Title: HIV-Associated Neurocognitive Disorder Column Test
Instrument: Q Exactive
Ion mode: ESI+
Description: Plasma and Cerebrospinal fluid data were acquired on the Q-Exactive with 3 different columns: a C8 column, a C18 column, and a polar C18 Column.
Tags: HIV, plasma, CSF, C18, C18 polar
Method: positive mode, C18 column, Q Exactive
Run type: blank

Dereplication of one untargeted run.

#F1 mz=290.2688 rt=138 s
strong (>30%): 290.269 [precursor] 242.248 [C15H32NO+]
medium (5-30%): 88.076 [C4H10NO+] 122.081 [C4H12NO3+] 74.060 [C3H8NO+] 56.050 [C3H6N+] 58.066 [C3H8N+] 118.086 [C5H12NO2+] 57.070 [C4H9+]
weak (<5%): 243.251
Ion formula C16H36NO3+; adduct and structure open.

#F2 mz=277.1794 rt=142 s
strong (>30%): 277.179 [precursor] 235.170 [C15H23O2+]
medium (5-30%): 272.855 57.070 [C4H9+] 244.860 179.107 [C11H15O2+] 219.101 [C13H15O3+] 236.173 273.042 187.089
Ion formula C17H25O3+; adduct and structure open.
Possible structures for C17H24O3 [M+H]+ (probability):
  (2,6-ditert-butyl-4-formylphenyl) acetate, CC(=O)Oc1c(C(C)(C)C)cc(C=O)cc1C(C)(C)C (0.20)
  (3,6-ditert-butyl-2-formylphenyl) acetate, CC(=O)Oc1c(C(C)(C)C)ccc(C(C)(C)C)c1C=O (0.10)
  C=C(C)Cc1c(O)cc(C(C)(C)C)c(OC(C)=O)c1C (0.08)
  none of these (0.62)

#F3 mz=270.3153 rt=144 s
strong (>30%): 270.315 [precursor] 186.222 [C12H28N+]
medium (5-30%): 102.128 [C6H16N+] 123.041
weak (<5%): 197.079 187.225 57.070 [C4H9+] 85.101 [C6H13+] 86.104 113.964
Ion formula C18H40N+; adduct and structure open.

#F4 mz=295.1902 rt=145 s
strong (>30%): 221.117 [C13H17O3+] 85.028 [C4H5O2+] 57.070 [C4H9+] 101.023 [C4H5O3+] 193.122 [C12H17O2+] 175.112 [C12H15O+]
medium (5-30%): 239.128 [C13H19O4+] 295.190 [precursor] 139.112 [C9H15O+] 83.086 [C6H11+]
Ion C17H27O4+, likely [M+H]+ of C17H26O4; structure open.

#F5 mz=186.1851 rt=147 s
strong (>30%): 186.185 [precursor] 116.107 [C6H14NO+]
medium (5-30%): 71.086 [C5H11+] 121.966 122.964 117.959
weak (<5%): 57.070 [C4H9+] 163.114 135.970 145.981
Ion C11H24NO+, likely [M+H]+ of C11H23NO; structure open.
Possible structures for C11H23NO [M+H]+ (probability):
  CCC(C)CNC(=O)C(C)C(C)C (in silico) (0.10)
  N-[(2S)-2-methylbutyl]hexanamide, CCCCCC(=O)NCC(C)CC (0.06)
  3-methyl-N-(2-methylbutyl)pentanamide, CCC(C)CNC(=O)CC(C)CC (0.06)
  N-pentylhexanamide, CCCCCNC(=O)CCCCC (0.04)
  none of these (0.74)

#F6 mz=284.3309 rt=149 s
strong (>30%): 284.331 [precursor]
medium (5-30%): 186.222 [C12H28N+] 57.070 [C4H9+]
weak (<5%): 123.041 261.042 190.131
Ion formula C19H42N+; adduct and structure open.

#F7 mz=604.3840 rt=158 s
strong (>30%): 177.127 [C12H17O+] 207.101 [C12H15O3+] 263.164 [C16H23O3+] 87.044 [C4H7O2+]
medium (5-30%): 121.065 [C8H9O+] 163.075 [C10H11O2+] 219.138 [C14H19O2+] 178.131
weak (<5%): 264.167 208.105
Cc1cc(CCC(=O)OCCOCCOCCOC(=O)CCc2cc(C)c(O)c(C(C)(C)C)c2)cc(C(C)(C)C)c1O or a close isomer (C34H50O8, [M+NH4]+).
Possible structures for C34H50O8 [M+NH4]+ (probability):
  Cc1cc(CCC(=O)OCCOCCOCCOC(=O)CCc2cc(C)c(O)c(C(C)(C)C)c2)cc(C(C)(C)C)c1O (0.43)
  none of these (0.57)

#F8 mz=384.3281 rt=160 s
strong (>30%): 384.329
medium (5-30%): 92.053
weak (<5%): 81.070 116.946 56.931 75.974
No annotation.

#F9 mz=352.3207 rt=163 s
strong (>30%): 95.085 [C7H11+] 81.070 [C6H9+] 335.295 [C22H39O2+] 109.101 [C8H13+] 67.054 [C5H7+] 123.117 [C9H15+]
medium (5-30%): 83.086 [C6H11+] 69.070 [C5H9+] 57.070 [C4H9+] 97.101 [C7H13+]
Ion C22H42NO2+, likely [M+NH4]+ of C22H38O2; structure open.

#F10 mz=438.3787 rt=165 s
strong (>30%): 89.060 133.086
medium (5-30%): 239.149 [C10H23O6+] 57.070 [C4H9+] 71.086 [C5H11+] 85.101 [C6H13+] 95.086 [C7H11+] 416.184 97.102 [C7H13+] 177.113
Ion C23H52NO6+, likely [M+NH4]+ of C23H48O6; structure open.
Possible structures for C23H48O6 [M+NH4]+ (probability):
  2-[2-[2-[2-(2-tridecoxyethoxy)ethoxy]ethoxy]ethoxy]ethanol, CCCCCCCCCCCCCOCCOCCOCCOCCOCCO (0.30)
  none of these (0.70)

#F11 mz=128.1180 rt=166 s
strong (>30%): 111.092 [C6H11N2+]
medium (5-30%): 128.118 [precursor] 70.065 [C4H8N+] 58.065 [C3H8N+] 86.060
weak (<5%): 59.061 84.081 [C5H10N+] 112.095 85.076 83.060 [C4H7N2+]
Level 3: related to the [M+H]+ ion of 1-Methylhistamine, Cn1cnc(CCN)c1, with +H2 (+2.0157 Da). Formula C6H13N3, [M+H]+. The scaffold is a hypothesis.

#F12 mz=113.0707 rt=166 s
strong (>30%): 83.060 [C4H7N2+] 70.065 [C4H8N+] 113.071 [precursor] 71.061 [C3H7N2+] 96.081 72.937
medium (5-30%): 95.060 [C5H7N2+] 85.076 [C4H9N2+] 54.034 [C3H4N+] 72.081
Ion formula C5H9N2O+; adduct and structure open.

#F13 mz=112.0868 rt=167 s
strong (>30%): 112.087 [precursor]
medium (5-30%): 70.065 [C4H8N+] 71.061 [C3H7N2+] 83.060 [C4H7N2+] 95.060 [C5H7N2+] 85.076 [C4H9N2+]
weak (<5%): 70.053 68.050 [C4H6N+] 110.071 54.034 [C3H4N+]
Ion formula C5H10N3+; adduct and structure open.

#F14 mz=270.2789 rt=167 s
strong (>30%): 270.279 [precursor] 158.154 [C9H20NO+]
medium (5-30%): 71.086 [C5H11+] 57.070 [C4H9+]
weak (<5%): 186.222 159.158 138.178 69.070 229.119 113.134
Ion C17H36NO+, likely [M+H]+ of C17H35NO; structure open.
Possible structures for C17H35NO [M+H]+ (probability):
  N,N-bis(2-ethylhexyl)formamide, CCCCC(CC)CN(C=O)CC(CC)CCCC (0.15)
  N,N-dioctylformamide, CCCCCCCCN(C=O)CCCCCCCC (0.06)
  N-octylnonanamide, CCCCCCCCNC(=O)CCCCCCCC (0.04)
  none of these (0.75)

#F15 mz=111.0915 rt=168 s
strong (>30%): 111.092 [precursor]
medium (5-30%): 70.065 [C4H8N+] 87.004 71.061 [C3H7N2+] 68.050 [C4H6N+] 69.045 [C3H5N2+]
weak (<5%): 85.076 [C4H9N2+] 95.060 [C5H7N2+] 88.004 94.065 [C6H8N+]
Ion formula C6H11N2+; adduct and structure open.

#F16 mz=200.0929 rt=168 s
strong (>30%): 200.093 [precursor] 160.074 [C8H8N4+•] 118.040 [C6H4N3+] 136.051 159.066 [C8H7N4+] 66.034 [C4H4N+]
medium (5-30%): 74.097 109.040 133.064 [C7H7N3+•] 158.155
Ion formula C10H10N5+; adduct and structure open.

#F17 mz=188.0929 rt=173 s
strong (>30%): 188.093 [precursor] 147.066 [C7H7N4+] 147.079 [C8H9N3+•] 148.087 [C8H10N3+]
medium (5-30%): 107.060 [C6H7N2+] 161.082 [C8H9N4+] 165.077 146.071 [C8H8N3+] 164.984 106.040 [C5H4N3+]
Ion formula C9H10N5+; adduct and structure open.

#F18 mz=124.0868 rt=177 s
strong (>30%): 124.087 [precursor]
medium (5-30%): 82.053 83.060 [C4H7N2+] 81.045 [C4H5N2+]
weak (<5%): 107.060 [C6H7N2+] 56.050 [C3H6N+] 96.068 97.076 [C5H9N2+] 54.034 [C3H4N+] 68.050 [C4H6N+]
Ion formula C6H10N3+; adduct and structure open.

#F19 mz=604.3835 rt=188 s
strong (>30%): 177.127 [C12H17O+] 263.164 [C16H23O3+] 207.101 [C12H15O3+] 87.044 [C4H7O2+]
medium (5-30%): 121.064 [C8H9O+] 163.075 [C10H11O2+] 219.138 [C14H19O2+] 178.131
weak (<5%): 264.167 208.105
Cc1cc(CCC(=O)OCCOCCOCCOC(=O)CCc2cc(C)c(O)c(C(C)(C)C)c2)cc(C(C)(C)C)c1O or a close isomer (C34H50O8, [M+NH4]+). Class: Benzene and substituted derivatives.
Possible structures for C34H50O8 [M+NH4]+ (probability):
  Cc1cc(CCC(=O)OCCOCCOCCOC(=O)CCc2cc(C)c(O)c(C(C)(C)C)c2)cc(C(C)(C)C)c1O (0.43)
  none of these (0.57)

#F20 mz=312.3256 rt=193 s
strong (>30%): 312.326 [precursor]
medium (5-30%): 60.045 [C2H6NO+] 71.086 [C5H11+] 57.070 [C4H9+] 99.061 188.120 162.084 107.976
Ion formula C20H42NO+; adduct and structure open.
Possible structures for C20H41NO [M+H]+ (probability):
  N-octadecylacetamide, CCCCCCCCCCCCCCCCCCNC(C)=O (0.14)
  Icosanamide, CCCCCCCCCCCCCCCCCCCC(N)=O (0.08)
  N-octadecan-2-ylacetamide, CCCCCCCCCCCCCCCCC(C)NC(C)=O (0.07)
  none of these (0.71)

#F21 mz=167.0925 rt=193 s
strong (>30%): 125.082 [C5H9N4+]
medium (5-30%): 167.092 [precursor] 124.087 [C6H10N3+]
weak (<5%): 150.102 149.023 126.086 109.076 148.087 83.061
Ion C7H11N4O+, likely [M+H]+ of C7H10N4O; structure open.
Possible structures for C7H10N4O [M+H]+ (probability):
  CC(=O)Nc1nc(C)nc(C)n1 (in silico) (0.06)
  CC(=O)Nc1nnc(C)c(C)n1 (in silico) (0.05)
  N-[6-(methylamino)pyrimidin-4-yl]acetamide, CNc1cc(NC(C)=O)ncn1 (0.04)
  none of these (0.85)

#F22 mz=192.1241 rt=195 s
strong (>30%): 192.123 [precursor] 149.082 [C7H9N4+] 151.098 [C7H11N4+] 119.049
medium (5-30%): 110.071 [C5H8N3+] 175.098 [C9H11N4+] 150.102 [C8H12N3+] 109.076 [C6H9N2+] 124.086 [C6H10N3+] 112.087 [C5H10N3+]
Ion formula C9H14N5+; adduct and structure open.

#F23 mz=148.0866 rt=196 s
strong (>30%): 148.087 [precursor] 107.060 [C6H7N2+]
medium (5-30%): 67.029 [C3H3N2+] 66.034 [C4H4N+] 123.964 108.068 [C6H8N2+•] 122.071 [C6H8N3+] 121.028 105.045 [C6H5N2+] 106.040 [C5H4N3+]
Ion formula C8H10N3+; adduct and structure open.

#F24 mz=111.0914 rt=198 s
strong (>30%): 111.092 [precursor]
medium (5-30%): 70.065 [C4H8N+] 69.045 [C3H5N2+] 71.061 [C3H7N2+]
weak (<5%): 68.050 [C4H6N+] 95.060 [C5H7N2+] 85.076 [C4H9N2+] 88.004 94.065 [C6H8N+] 83.060 [C4H7N2+]
Ion formula C6H11N2+; adduct and structure open.

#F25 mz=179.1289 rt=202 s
strong (>30%): 137.082 [C6H9N4+]
medium (5-30%): 95.060 [C5H7N2+] 179.129 [precursor] 113.964 131.974
weak (<5%): 110.071 [C5H8N3+] 68.050 [C4H6N+] 136.087 [C7H10N3+] 120.055 138.086
Ion formula C9H15N4+; adduct and structure open.

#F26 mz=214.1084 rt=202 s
strong (>30%): 174.090 [C9H10N4+•] 214.109 [precursor] 173.082 [C9H9N4+] 132.055 [C7H6N3+]
medium (5-30%): 88.076 133.064 [C7H7N3+•] 187.098 [C10H11N4+] 146.071 [C8H8N3+] 192.019 91.029 [C5H3N2+]
Ion formula C11H12N5+; adduct and structure open.

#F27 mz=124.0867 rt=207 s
strong (>30%): 124.087 [precursor]
medium (5-30%): 83.060 [C4H7N2+] 82.053 81.045 [C4H5N2+]
weak (<5%): 107.060 [C6H7N2+] 56.050 [C3H6N+] 97.076 [C5H9N2+] 82.065 [C5H8N+] 54.034 [C3H4N+] 96.068
Ion formula C6H10N3+; adduct and structure open.

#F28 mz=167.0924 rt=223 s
strong (>30%): 125.082 [C5H9N4+]
medium (5-30%): 124.087 [C6H10N3+] 167.092 [precursor]
weak (<5%): 150.102 149.023 109.076 126.086 125.972 102.956 83.060
Ion C7H11N4O+, likely [M+H]+ of C7H10N4O; structure open.
Possible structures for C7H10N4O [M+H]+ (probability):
  CC(=O)Nc1nc(C)nc(C)n1 (in silico) (0.06)
  CC(=O)Nc1nnc(C)c(C)n1 (in silico) (0.05)
  N-[6-(methylamino)pyrimidin-4-yl]acetamide, CNc1cc(NC(C)=O)ncn1 (0.04)
  none of these (0.85)

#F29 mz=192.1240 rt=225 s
strong (>30%): 192.124 [precursor] 149.082 [C7H9N4+] 151.098 [C7H11N4+] 119.049 175.097 [C9H11N4+] 110.071 [C5H8N3+]
medium (5-30%): 109.076 [C6H9N2+] 150.102 [C8H12N3+] 134.071 [C7H8N3+] 152.105 [C7H12N4+•]
Ion formula C9H14N5+; adduct and structure open.

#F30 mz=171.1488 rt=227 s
strong (>30%): 171.149 [precursor] 89.071 [C3H9N2O+] 72.045 [C3H6NO+] 90.021
medium (5-30%): 131.048 144.056 130.040 83.086 [C6H11+] 124.087 145.051
Ion C9H19N2O+, likely [M+H]+ of C9H18N2O; structure open.
Possible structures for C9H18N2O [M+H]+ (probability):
  3-Cyclohexyl-1,1-dimethylurea, CN(C)C(=O)NC1CCCCC1 (0.18)
  none of these (0.82)

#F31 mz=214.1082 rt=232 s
strong (>30%): 214.109 [precursor] 174.090 [C9H10N4+•] 173.082 [C9H9N4+] 132.055 [C7H6N3+]
medium (5-30%): 91.029 [C5H3N2+] 88.076 187.098 [C10H11N4+] 146.071 [C8H8N3+] 188.106 [C10H12N4+•] 133.063 [C7H7N3+•]
Ion formula C11H12N5+; adduct and structure open.

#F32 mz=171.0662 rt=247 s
strong (>30%): 133.063 132.055 [C7H6N3+] 92.037 [C5H4N2+•] 91.029 [C5H3N2+]
medium (5-30%): 111.055 147.079 65.026 [C4H3N+•] 106.052 150.066 146.071
Level 4: C9H6N4 | [M+H]+.

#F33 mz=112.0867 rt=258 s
strong (>30%): 112.087 [precursor]
medium (5-30%): 70.065 [C4H8N+] 71.061 [C3H7N2+] 85.076 [C4H9N2+] 95.060 [C5H7N2+]
weak (<5%): 89.002 68.050 [C4H6N+] 83.060 [C4H7N2+] 98.007 88.004
Ion formula C5H10N3+; adduct and structure open.

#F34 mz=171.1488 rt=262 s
strong (>30%): 89.071 [C3H9N2O+] 171.149 [precursor] 72.045 [C3H6NO+] 131.048
medium (5-30%): 90.021 144.056 83.086 [C6H11+] 130.040 145.051 55.055 [C4H7+]
Ion C9H19N2O+, likely [M+H]+ of C9H18N2O; structure open.
Possible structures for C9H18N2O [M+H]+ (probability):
  3-Cyclohexyl-1,1-dimethylurea, CN(C)C(=O)NC1CCCCC1 (0.36)
  none of these (0.64)

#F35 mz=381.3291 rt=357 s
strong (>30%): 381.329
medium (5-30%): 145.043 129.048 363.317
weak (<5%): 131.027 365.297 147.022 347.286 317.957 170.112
Unknown.

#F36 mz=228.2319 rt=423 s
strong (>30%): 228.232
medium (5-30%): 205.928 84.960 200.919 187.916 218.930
No confident match or formula.

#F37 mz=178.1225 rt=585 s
strong (>30%): 178.122 [precursor] 119.049 [C8H7O+]
medium (5-30%): 172.953 58.066 [C3H8N+] 91.054 [C7H7+] 155.974 154.942
weak (<5%): 88.022 128.951 59.073
Ion formula C11H16NO+; adduct and structure open.
Possible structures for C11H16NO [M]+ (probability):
  (2-formylphenyl)methyl-trimethylazanium, C[N+](C)(C)Cc1ccccc1C=O (0.12)
  trimethyl(phenacyl)azanium, C[N+](C)(C)CC(=O)c1ccccc1 (0.12)
  (3-formylphenyl)methyl-trimethylazanium, C[N+](C)(C)Cc1cccc(C=O)c1 (0.11)
  (4-formylphenyl)methyl-trimethylazanium, C[N+](C)(C)Cc1ccc(C=O)cc1 (0.05)
  none of these (0.60)

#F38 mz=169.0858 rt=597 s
strong (>30%): 109.065 [C7H9O+] 123.080 [C8H11O+] 111.044 [C6H7O2+]
medium (5-30%): 127.075 [C7H11O2+] 81.070 [C6H9+] 169.086 [precursor] 146.981 151.075 [C9H11O2+] 84.960 68.995
Ion C9H13O3+, likely [M+H]+ of C9H12O3; structure open.
Possible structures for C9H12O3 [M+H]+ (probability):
  3-methyl-2-(3-oxobutyl)-2H-furan-5-one, CC(=O)CCC1OC(=O)C=C1C (0.22)
  3,5-dimethyl-5-(2-oxopropyl)furan-2-one, CC(=O)CC1(C)C=C(C)C(=O)O1 (0.10)
  CC(=O)CCC1=C(C)COC1=O (in silico) (0.05)
  none of these (0.63)
